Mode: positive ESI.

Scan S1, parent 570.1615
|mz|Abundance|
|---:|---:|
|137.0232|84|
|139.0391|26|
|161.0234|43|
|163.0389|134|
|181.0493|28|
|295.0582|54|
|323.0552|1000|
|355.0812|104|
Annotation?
Ion C28H28NO12+, likely [M+NH4]+ of C28H24O12; structure open. Retention time: 350 s.
Peaks:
  m/z 137.0232 C7H5O3+
  m/z 161.0234 C9H5O3+
  m/z 163.0389 C9H7O3+
  m/z 323.0552 C18H11O6+
  m/z 355.0812 C19H15O7+
Possible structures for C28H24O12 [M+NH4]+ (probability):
  Schizotenuin F, COC(=O)C(=Cc1ccc(O)c(O)c1)Oc1ccc(C=CC(=O)OC(Cc2ccc(O)c(O)c2)C(=O)O)cc1O: 0.29
  Monomethyl lithospermate, COC(=O)C1c2c(C=CC(=O)OC(Cc3ccc(O)c(O)c3)C(=O)O)ccc(O)c2OC1c1ccc(O)c(O)c1: 0.17
  COC(=O)C1Oc2c(C=CC(=O)OC(Cc3ccc(O)c(O)c3)C(=O)O)ccc(O)c2C1c1ccc(O)c(O)c1: 0.07
  COC(=O)C(=Cc1ccc(O)c(O)c1)Oc1cc(C=CC(=O)OC(Cc2ccc(O)c(O)c2)C(=O)O)ccc1O: 0.07
  COC(=O)C=Cc1ccc(O)c2c1C(C(=O)OC(Cc1ccc(O)c(O)c1)C(=O)O)C(c1ccc(O)c(O)c1)O2 (in silico): 0.04
  none of these: 0.36

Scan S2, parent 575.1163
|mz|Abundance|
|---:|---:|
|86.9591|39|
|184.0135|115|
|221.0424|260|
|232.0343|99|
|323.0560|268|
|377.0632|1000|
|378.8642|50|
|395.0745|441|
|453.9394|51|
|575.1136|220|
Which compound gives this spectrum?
Ion C28H24NaO12+, likely [M+Na]+ of C28H24O12; structure open. Retention time: 351 s.
Peaks:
  m/z 184.0135 C9H5NaO3+•
  m/z 221.0424 C9H10NaO5+
  m/z 323.0560 C18H11O6+
  m/z 377.0632 C19H14NaO7+
  m/z 575.1136 C28H24NaO12+ (precursor)
Possible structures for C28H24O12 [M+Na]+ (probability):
  Schizotenuin F, COC(=O)C(=Cc1ccc(O)c(O)c1)Oc1ccc(C=CC(=O)OC(Cc2ccc(O)c(O)c2)C(=O)O)cc1O: 0.18
  Monomethyl lithospermate, COC(=O)C1c2c(C=CC(=O)OC(Cc3ccc(O)c(O)c3)C(=O)O)ccc(O)c2OC1c1ccc(O)c(O)c1: 0.08
  none of these: 0.74

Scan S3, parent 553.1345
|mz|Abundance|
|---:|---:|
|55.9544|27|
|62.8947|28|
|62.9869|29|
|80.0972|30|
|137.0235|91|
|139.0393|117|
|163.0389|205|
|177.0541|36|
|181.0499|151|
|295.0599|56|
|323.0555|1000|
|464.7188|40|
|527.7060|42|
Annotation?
Ion C28H25O12+, likely [M+H]+ of C28H24O12; structure open. Retention time: 351 s.
Peaks:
  m/z 137.0235 C7H5O3+
  m/z 139.0393 C7H7O3+
  m/z 163.0389 C9H7O3+
  m/z 181.0499 C9H9O4+
  m/z 295.0599 C17H11O5+
  m/z 323.0555 C18H11O6+
Possible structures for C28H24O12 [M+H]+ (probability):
  Monomethyl lithospermate, COC(=O)C1c2c(C=CC(=O)OC(Cc3ccc(O)c(O)c3)C(=O)O)ccc(O)c2OC1c1ccc(O)c(O)c1: 0.18
  Schizotenuin F, COC(=O)C(=Cc1ccc(O)c(O)c1)Oc1ccc(C=CC(=O)OC(Cc2ccc(O)c(O)c2)C(=O)O)cc1O: 0.17
  none of these: 0.65

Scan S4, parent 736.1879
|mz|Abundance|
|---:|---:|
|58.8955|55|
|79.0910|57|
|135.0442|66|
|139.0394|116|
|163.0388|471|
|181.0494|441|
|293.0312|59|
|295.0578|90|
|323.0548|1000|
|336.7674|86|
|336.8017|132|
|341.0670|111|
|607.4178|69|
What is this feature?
C36H30O16, [M+NH4]+: Salvianolic acid B or an isomer (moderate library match). O=C(C=Cc1ccc(O)c2c1C(C(=O)OC(Cc1ccc(O)c(O)c1)C(=O)O)C(c1ccc(O)c(O)c1)O2)OC(Cc1ccc(O)c(O)c1)C(=O)O. Retention time: 352 s.
Peaks:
  m/z 135.0442 C8H7O2+
  m/z 139.0394 C7H7O3+
  m/z 163.0388 C9H7O3+
  m/z 181.0494 C9H9O4+
  m/z 323.0548 C18H11O6+
  m/z 341.0670 C18H13O7+

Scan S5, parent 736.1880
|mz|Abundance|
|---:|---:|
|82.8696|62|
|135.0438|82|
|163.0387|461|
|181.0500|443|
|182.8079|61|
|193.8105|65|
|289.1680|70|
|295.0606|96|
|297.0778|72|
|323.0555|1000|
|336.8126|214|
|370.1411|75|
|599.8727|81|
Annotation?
Ion C36H34NO16+, likely [M+NH4]+ of C36H30O16; structure open. Retention time: 353 s.
Peaks:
  m/z 135.0438 C8H7O2+
  m/z 163.0387 C9H7O3+
  m/z 181.0500 C9H9O4+
  m/z 295.0606 C17H11O5+
  m/z 323.0555 C18H11O6+
Possible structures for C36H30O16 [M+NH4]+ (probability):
  Salvianolic acid B, O=C(C=Cc1ccc(O)c2c1C(C(=O)OC(Cc1ccc(O)c(O)c1)C(=O)O)C(c1ccc(O)c(O)c1)O2)OC(Cc1ccc(O)c(O)c1)C(=O)O: 0.21
  none of these: 0.79

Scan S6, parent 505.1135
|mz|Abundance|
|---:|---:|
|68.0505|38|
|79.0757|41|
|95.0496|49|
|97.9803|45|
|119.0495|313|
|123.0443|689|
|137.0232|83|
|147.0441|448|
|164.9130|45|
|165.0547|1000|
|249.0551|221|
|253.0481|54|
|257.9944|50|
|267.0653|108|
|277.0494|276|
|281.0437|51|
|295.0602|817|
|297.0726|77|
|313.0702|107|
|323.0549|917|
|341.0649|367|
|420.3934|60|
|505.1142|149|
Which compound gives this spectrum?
The ion is C27H21O10+. May be an in-source fragment. Retention time: 360 s.
Peaks:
  m/z 95.0496 C6H7O+
  m/z 119.0495 C8H7O+
  m/z 123.0443 C7H7O2+
  m/z 137.0232 C7H5O3+
  m/z 147.0441 C9H7O2+
  m/z 165.0547 C9H9O3+
  m/z 249.0551 C16H9O3+
  m/z 267.0653 C16H11O4+
  m/z 277.0494 C17H9O4+
  m/z 281.0437 C16H9O5+
  m/z 295.0602 C17H11O5+
  m/z 313.0702 C17H13O6+
  m/z 323.0549 C18H11O6+
  m/z 341.0649 C18H13O7+
  m/z 505.1142 C27H21O10+ (precursor)

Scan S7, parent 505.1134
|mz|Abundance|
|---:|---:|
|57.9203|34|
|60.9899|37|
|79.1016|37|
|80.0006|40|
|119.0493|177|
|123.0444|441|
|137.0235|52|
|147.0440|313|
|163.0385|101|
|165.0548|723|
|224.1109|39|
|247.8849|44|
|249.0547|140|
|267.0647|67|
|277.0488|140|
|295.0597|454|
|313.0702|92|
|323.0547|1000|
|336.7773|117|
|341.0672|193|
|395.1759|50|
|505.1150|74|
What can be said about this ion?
The ion is C27H21O10+. May be an in-source fragment. Retention time: 360 s.
Peaks:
  m/z 119.0493 C8H7O+
  m/z 123.0444 C7H7O2+
  m/z 137.0235 C7H5O3+
  m/z 147.0440 C9H7O2+
  m/z 163.0385 C9H7O3+
  m/z 165.0548 C9H9O3+
  m/z 249.0547 C16H9O3+
  m/z 267.0647 C16H11O4+
  m/z 277.0488 C17H9O4+
  m/z 295.0597 C17H11O5+
  m/z 313.0702 C17H13O6+
  m/z 323.0547 C18H11O6+
  m/z 341.0672 C18H13O7+
  m/z 505.1150 C27H21O10+ (precursor)

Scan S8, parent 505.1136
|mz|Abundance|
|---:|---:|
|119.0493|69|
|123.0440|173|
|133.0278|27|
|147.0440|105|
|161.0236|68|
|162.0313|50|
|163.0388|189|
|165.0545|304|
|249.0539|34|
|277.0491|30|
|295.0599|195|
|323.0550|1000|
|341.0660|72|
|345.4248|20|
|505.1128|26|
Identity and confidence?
The ion is C27H21O10+. May be an in-source fragment. Retention time: 361 s.
Peaks:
  m/z 119.0493 C8H7O+
  m/z 123.0440 C7H7O2+
  m/z 147.0440 C9H7O2+
  m/z 161.0236 C9H5O3+
  m/z 163.0388 C9H7O3+
  m/z 165.0545 C9H9O3+
  m/z 295.0599 C17H11O5+
  m/z 323.0550 C18H11O6+
  m/z 341.0660 C18H13O7+
  m/z 505.1128 C27H21O10+ (precursor)

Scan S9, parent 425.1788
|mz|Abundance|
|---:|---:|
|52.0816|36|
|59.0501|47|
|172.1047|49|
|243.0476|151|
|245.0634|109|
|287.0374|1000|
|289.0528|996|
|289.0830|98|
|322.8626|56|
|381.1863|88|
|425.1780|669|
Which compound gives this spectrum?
Ion C19H30NaO9+, likely [M+Na]+ of C19H30O9; structure open. Retention time: 362 s.
Peaks:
  m/z 59.0501 C3H7O+
  m/z 243.0476 C8H12NaO7+
  m/z 245.0634 C8H14NaO7+
  m/z 287.0374 C9H12NaO9+
  m/z 289.0528 C9H14NaO9+
  m/z 425.1780 C19H30NaO9+ (precursor)
Possible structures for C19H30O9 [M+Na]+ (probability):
  C=CC(C)(CCC=C(C)C)OC1OC(COC(=O)CC(=O)O)C(O)C(O)C1O: 0.49
  CC(C)=CCCC(C)=CCOC1OC(COC(=O)CC(=O)O)C(O)C(O)C1O: 0.18
  none of these: 0.33

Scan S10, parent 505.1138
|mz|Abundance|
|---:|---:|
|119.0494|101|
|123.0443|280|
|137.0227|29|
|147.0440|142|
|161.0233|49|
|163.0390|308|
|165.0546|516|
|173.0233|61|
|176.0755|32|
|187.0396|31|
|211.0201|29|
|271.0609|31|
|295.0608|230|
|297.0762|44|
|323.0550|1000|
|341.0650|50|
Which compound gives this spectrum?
The ion is C27H21O10+. May be an in-source fragment. Retention time: 362 s.
Peaks:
  m/z 119.0494 C8H7O+
  m/z 123.0443 C7H7O2+
  m/z 147.0440 C9H7O2+
  m/z 161.0233 C9H5O3+
  m/z 163.0390 C9H7O3+
  m/z 165.0546 C9H9O3+
  m/z 295.0608 C17H11O5+
  m/z 297.0762 C17H13O5+
  m/z 323.0550 C18H11O6+
  m/z 341.0650 C18H13O7+

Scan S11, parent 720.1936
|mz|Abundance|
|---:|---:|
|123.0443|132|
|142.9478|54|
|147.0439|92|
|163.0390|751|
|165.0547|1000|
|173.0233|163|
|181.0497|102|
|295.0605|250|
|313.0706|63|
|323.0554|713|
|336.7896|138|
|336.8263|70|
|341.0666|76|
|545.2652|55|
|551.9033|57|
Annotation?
Ion C36H34NO15+, likely [M+NH4]+ of C36H30O15; structure open. Likely class: 2-arylbenzofuran flavonoids. Retention time: 362 s.
Peaks:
  m/z 123.0443 C7H7O2+
  m/z 147.0439 C9H7O2+
  m/z 163.0390 C9H7O3+
  m/z 165.0547 C9H9O3+
  m/z 181.0497 C9H9O4+
  m/z 295.0605 C17H11O5+
  m/z 313.0706 C17H13O6+
  m/z 323.0554 C18H11O6+
  m/z 341.0666 C18H13O7+
Possible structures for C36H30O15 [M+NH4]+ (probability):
  O=C(C=Cc1ccc(O)c2c1C(C(=O)OC(Cc1ccc(O)cc1)C(=O)O)C(c1ccc(O)c(O)c1)O2)OC(Cc1ccc(O)c(O)c1)C(=O)O: 0.45
  O=C(C=Cc1ccc(O)c2c1C(C(=O)OC(Cc1ccc(O)c(O)c1)C(=O)O)C(c1ccc(O)c(O)c1)O2)OC(Cc1ccc(O)cc1)C(=O)O (in silico): 0.05
  none of these: 0.50

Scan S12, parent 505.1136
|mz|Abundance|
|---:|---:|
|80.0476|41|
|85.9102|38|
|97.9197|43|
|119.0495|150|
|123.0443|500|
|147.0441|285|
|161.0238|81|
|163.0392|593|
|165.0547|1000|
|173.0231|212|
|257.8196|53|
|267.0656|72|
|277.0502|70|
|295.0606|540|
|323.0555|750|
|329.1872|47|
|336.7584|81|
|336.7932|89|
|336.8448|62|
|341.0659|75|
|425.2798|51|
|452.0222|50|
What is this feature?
The ion is C27H21O10+. May be an in-source fragment. Retention time: 363 s.
Peaks:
  m/z 119.0495 C8H7O+
  m/z 123.0443 C7H7O2+
  m/z 147.0441 C9H7O2+
  m/z 161.0238 C9H5O3+
  m/z 163.0392 C9H7O3+
  m/z 165.0547 C9H9O3+
  m/z 267.0656 C16H11O4+
  m/z 277.0502 C17H9O4+
  m/z 295.0606 C17H11O5+
  m/z 323.0555 C18H11O6+
  m/z 341.0659 C18H13O7+

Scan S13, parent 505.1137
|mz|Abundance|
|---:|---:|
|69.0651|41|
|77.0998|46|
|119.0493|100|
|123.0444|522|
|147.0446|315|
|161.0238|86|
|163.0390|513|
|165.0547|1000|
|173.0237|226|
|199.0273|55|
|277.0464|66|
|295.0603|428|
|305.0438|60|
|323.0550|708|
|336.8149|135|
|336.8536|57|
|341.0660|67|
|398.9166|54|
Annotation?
The ion is C27H21O10+. May be an in-source fragment. Retention time: 364 s.
Peaks:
  m/z 119.0493 C8H7O+
  m/z 123.0444 C7H7O2+
  m/z 147.0446 C9H7O2+
  m/z 161.0238 C9H5O3+
  m/z 163.0390 C9H7O3+
  m/z 165.0547 C9H9O3+
  m/z 295.0603 C17H11O5+
  m/z 323.0550 C18H11O6+
  m/z 341.0660 C18H13O7+

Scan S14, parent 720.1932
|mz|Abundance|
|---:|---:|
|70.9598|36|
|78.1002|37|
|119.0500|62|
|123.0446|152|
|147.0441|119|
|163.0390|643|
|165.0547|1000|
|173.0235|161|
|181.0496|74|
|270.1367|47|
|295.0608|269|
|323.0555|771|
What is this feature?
Ion C36H34NO15+, likely [M+NH4]+ of C36H30O15; structure open. Likely class: 2-arylbenzofuran flavonoids. Retention time: 364 s.
Peaks:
  m/z 119.0500 C8H7O+
  m/z 123.0446 C7H7O2+
  m/z 147.0441 C9H7O2+
  m/z 163.0390 C9H7O3+
  m/z 165.0547 C9H9O3+
  m/z 181.0496 C9H9O4+
  m/z 295.0608 C17H11O5+
  m/z 323.0555 C18H11O6+
Possible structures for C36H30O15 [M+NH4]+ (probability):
  O=C(C=Cc1ccc(O)c2c1C(C(=O)OC(Cc1ccc(O)cc1)C(=O)O)C(c1ccc(O)c(O)c1)O2)OC(Cc1ccc(O)c(O)c1)C(=O)O: 0.45
  O=C(C=Cc1ccc(O)c2c1C(C(=O)OC(Cc1ccc(O)c(O)c1)C(=O)O)C(c1ccc(O)c(O)c1)O2)OC(Cc1ccc(O)cc1)C(=O)O (in silico): 0.05
  none of these: 0.50

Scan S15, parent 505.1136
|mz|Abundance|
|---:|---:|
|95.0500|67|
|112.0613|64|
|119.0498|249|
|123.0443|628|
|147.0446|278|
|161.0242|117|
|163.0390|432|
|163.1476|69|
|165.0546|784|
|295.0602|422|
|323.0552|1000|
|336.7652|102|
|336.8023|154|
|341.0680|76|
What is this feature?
The ion is C27H21O10+. May be an in-source fragment. Retention time: 367 s.
Peaks:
  m/z 95.0500 C6H7O+
  m/z 119.0498 C8H7O+
  m/z 123.0443 C7H7O2+
  m/z 147.0446 C9H7O2+
  m/z 161.0242 C9H5O3+
  m/z 163.0390 C9H7O3+
  m/z 165.0546 C9H9O3+
  m/z 295.0602 C17H11O5+
  m/z 323.0552 C18H11O6+

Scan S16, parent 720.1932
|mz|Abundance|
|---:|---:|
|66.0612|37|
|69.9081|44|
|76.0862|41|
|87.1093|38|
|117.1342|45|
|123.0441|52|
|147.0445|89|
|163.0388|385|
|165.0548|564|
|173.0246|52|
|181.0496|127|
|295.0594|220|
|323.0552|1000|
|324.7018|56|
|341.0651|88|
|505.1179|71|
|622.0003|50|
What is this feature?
Ion C36H34NO15+, likely [M+NH4]+ of C36H30O15; structure open. Likely class: 2-arylbenzofuran flavonoids. Retention time: 367 s.
Peaks:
  m/z 123.0441 C7H7O2+
  m/z 147.0445 C9H7O2+
  m/z 163.0388 C9H7O3+
  m/z 165.0548 C9H9O3+
  m/z 181.0496 C9H9O4+
  m/z 295.0594 C17H11O5+
  m/z 323.0552 C18H11O6+
  m/z 341.0651 C18H13O7+
  m/z 505.1179 C20H25O15+
Possible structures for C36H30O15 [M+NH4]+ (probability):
  O=C(C=Cc1ccc(O)c2c1C(C(=O)OC(Cc1ccc(O)cc1)C(=O)O)C(c1ccc(O)c(O)c1)O2)OC(Cc1ccc(O)c(O)c1)C(=O)O: 0.45
  O=C(C=Cc1ccc(O)c2c1C(C(=O)OC(Cc1ccc(O)c(O)c1)C(=O)O)C(c1ccc(O)c(O)c1)O2)OC(Cc1ccc(O)cc1)C(=O)O (in silico): 0.05
  none of these: 0.50

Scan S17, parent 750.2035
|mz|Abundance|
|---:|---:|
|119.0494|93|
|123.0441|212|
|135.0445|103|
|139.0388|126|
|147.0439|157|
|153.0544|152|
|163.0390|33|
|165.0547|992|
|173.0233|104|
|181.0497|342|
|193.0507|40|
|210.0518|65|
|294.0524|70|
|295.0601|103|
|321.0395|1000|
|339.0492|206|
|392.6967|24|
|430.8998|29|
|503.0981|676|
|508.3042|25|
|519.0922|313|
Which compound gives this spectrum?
Ion C37H36NO16+, likely [M+NH4]+ of C37H32O16; structure open. Retention time: 367 s.
Peaks:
  m/z 119.0494 C8H7O+
  m/z 123.0441 C7H7O2+
  m/z 135.0445 C8H7O2+
  m/z 139.0388 C7H7O3+
  m/z 147.0439 C9H7O2+
  m/z 153.0544 C8H9O3+
  m/z 165.0547 C9H9O3+
  m/z 181.0497 C9H9O4+
  m/z 193.0507 C10H9O4+
  m/z 295.0601 C17H11O5+
  m/z 339.0492 C18H11O7+
  m/z 503.0981 C27H19O10+
  m/z 519.0922 C27H19O11+

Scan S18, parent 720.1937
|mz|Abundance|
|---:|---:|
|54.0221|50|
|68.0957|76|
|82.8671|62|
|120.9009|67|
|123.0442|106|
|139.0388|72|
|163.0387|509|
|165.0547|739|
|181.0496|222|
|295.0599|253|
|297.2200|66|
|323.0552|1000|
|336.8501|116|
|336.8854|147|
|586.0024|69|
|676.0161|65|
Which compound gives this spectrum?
Ion C36H34NO15+, likely [M+NH4]+ of C36H30O15; structure open. Retention time: 368 s.
Peaks:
  m/z 123.0442 C7H7O2+
  m/z 139.0388 C7H7O3+
  m/z 163.0387 C9H7O3+
  m/z 165.0547 C9H9O3+
  m/z 181.0496 C9H9O4+
  m/z 295.0599 C17H11O5+
  m/z 323.0552 C18H11O6+
Possible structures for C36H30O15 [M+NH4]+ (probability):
  O=C(C=Cc1ccc(O)c2c1C(C(=O)OC(Cc1ccc(O)cc1)C(=O)O)C(c1ccc(O)c(O)c1)O2)OC(Cc1ccc(O)c(O)c1)C(=O)O: 0.45
  O=C(C=Cc1ccc(O)c2c1C(C(=O)OC(Cc1ccc(O)c(O)c1)C(=O)O)C(c1ccc(O)c(O)c1)O2)OC(Cc1ccc(O)cc1)C(=O)O (in silico): 0.05
  none of these: 0.50

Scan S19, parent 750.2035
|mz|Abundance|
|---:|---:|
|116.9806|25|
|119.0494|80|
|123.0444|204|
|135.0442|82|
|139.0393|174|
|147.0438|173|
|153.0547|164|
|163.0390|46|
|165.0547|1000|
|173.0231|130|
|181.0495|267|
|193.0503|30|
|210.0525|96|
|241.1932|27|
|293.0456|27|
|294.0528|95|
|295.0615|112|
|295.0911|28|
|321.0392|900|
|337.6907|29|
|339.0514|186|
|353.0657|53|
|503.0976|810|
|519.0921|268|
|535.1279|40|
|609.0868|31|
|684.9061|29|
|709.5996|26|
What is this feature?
Ion C37H36NO16+, likely [M+NH4]+ of C37H32O16; structure open. Retention time: 368 s.
Peaks:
  m/z 119.0494 C8H7O+
  m/z 123.0444 C7H7O2+
  m/z 135.0442 C8H7O2+
  m/z 139.0393 C7H7O3+
  m/z 147.0438 C9H7O2+
  m/z 153.0547 C8H9O3+
  m/z 163.0390 C9H7O3+
  m/z 165.0547 C9H9O3+
  m/z 181.0495 C9H9O4+
  m/z 295.0615 C17H11O5+
  m/z 339.0514 C18H11O7+
  m/z 353.0657 C19H13O7+
  m/z 503.0976 C27H19O10+
  m/z 519.0921 C27H19O11+

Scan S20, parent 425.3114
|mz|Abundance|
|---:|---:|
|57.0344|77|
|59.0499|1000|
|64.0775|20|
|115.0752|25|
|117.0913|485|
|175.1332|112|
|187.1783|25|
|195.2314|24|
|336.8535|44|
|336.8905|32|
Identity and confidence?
C21H44O8, seen as [M+H]+. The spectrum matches PPG (7), CC(O)COC(C)COC(C)COC(C)COC(C)COC(C)COC(C)CO (MSI level 2). Compound class: Organic oxygen compounds / Organooxygen compounds. Retention time: 369 s.
Peaks:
  m/z 57.0344 C3H5O+
  m/z 59.0499 C3H7O+
  m/z 115.0752 C6H11O2+
  m/z 117.0913 C6H13O2+
  m/z 175.1332 C9H19O3+

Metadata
Source: Zamioculcas zamiifolia
Instrument: Orbitrap Fusion
Run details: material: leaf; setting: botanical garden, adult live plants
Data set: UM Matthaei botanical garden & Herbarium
Tags: Plant peptides
